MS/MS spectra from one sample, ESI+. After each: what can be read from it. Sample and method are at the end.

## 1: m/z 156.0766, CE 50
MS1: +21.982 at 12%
[110.0711,100] [C5H8N3+]
[83.0604,20] [C4H7N2+]
[55.0062,9]
[46.9379,10]
Call: The ion is C6H10N3O2+. RT = 6.8 min

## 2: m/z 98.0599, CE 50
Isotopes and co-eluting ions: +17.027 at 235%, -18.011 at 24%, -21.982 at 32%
[98.0604,33] [C5H8NO+ (precursor)]
[70.0650,100] [C4H8N+]
[55.0541,18] [C4H7+]
Call: The ion is C5H8NO+. RT = 6.8 min.
Possible structures for C5H9NO2 [M+H-H2O]+ (probability): Proline, O=C(O)C1CCCN1: 0.14; none of these: 0.86

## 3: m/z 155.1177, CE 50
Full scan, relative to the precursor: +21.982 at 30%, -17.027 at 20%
[155.1186,76] [C8H15N2O+ (precursor)]
[90.1126,38]
[86.0965,100] [C5H12N+]
[84.0809,85] [C5H10N+]
[44.0495,43] [C2H6N+]
Call: The ion is C8H15N2O+. RT = 6.8 min

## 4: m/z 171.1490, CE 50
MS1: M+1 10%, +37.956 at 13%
[147.0433,50]
[144.9287,41]
[72.0445,49] [C3H6NO+]
[46.0652,100] [C2H8N+]
Call: The ion is C9H19N2O+. RT = 6.8 min

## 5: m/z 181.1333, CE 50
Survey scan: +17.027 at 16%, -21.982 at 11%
[181.1326,27] [C10H17N2O+ (precursor)]
[153.1391,49] [C9H17N2+]
[125.0710,24] [C6H9N2O+]
[107.9720,27]
[84.0443,42] [C4H6NO+]
[70.0651,100] [C4H8N+]
Call: The ion is C10H17N2O+. RT = 6.8 min

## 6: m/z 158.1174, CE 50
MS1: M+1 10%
[158.1177,37] [C8H16NO2+ (precursor)]
[125.9960,6]
[112.1120,100] [C7H14N+]
[82.9325,7]
[70.0652,11] [C4H8N+]
[56.0494,11] [C3H6N+]
[44.0494,8] [C2H6N+]
Call: Ion C8H16NO2+, likely [M+H]+ of C8H15NO2; structure open. Likely class: Carboxylic acids and derivatives. RT = 6.8 min.
Possible structures for C8H15NO2 [M+H]+ (probability): 2-(ethenylamino)-4-methylpentanoic acid, C=CNC(CC(C)C)C(=O)O: 0.15; 2-methyl-4-(2-methylpropyl)-1,3-oxazolidin-5-one, CC(C)CC1NC(C)OC1=O: 0.09; 2-(pentylideneamino)propanoic acid, CCCCC=NC(C)C(=O)O: 0.06; C=CNC(C(=O)O)C(C)CC (in silico): 0.05; none of these: 0.65

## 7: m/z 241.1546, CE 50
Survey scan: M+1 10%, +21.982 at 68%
[241.1555,46] [C12H21N2O3+ (precursor)]
[212.0144,13]
[195.1492,14] [C11H19N2O+]
[86.0965,76] [C5H12N+]
[82.0659,14] [C5H8N+]
[72.0807,100] [C4H10N+]
[70.0653,37] [C4H8N+]
[55.0542,20] [C4H7+]
Call: The ion is C12H21N2O3+. Likely class: Carboxylic acids and derivatives. RT = 6.8 min

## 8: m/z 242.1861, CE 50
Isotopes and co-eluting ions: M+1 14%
[234.2002,20]
[225.1595,100] [C12H21N2O2+]
[197.1658,43]
[197.1287,28] [C10H17N2O2+]
[152.1429,25] [C10H18N+]
[141.1023,47] [C7H13N2O+]
[113.1078,26] [C6H13N2+]
[86.0965,85] [C5H12N+]
[85.0395,44] [C3H5N2O+]
[84.0809,78] [C5H10N+]
Call: The ion is C12H24N3O2+. RT = 6.8 min

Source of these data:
Acquired on: Thermo Orbitrap Exploris 240
Run type: blank
Run details: material: Bacterial cells
Data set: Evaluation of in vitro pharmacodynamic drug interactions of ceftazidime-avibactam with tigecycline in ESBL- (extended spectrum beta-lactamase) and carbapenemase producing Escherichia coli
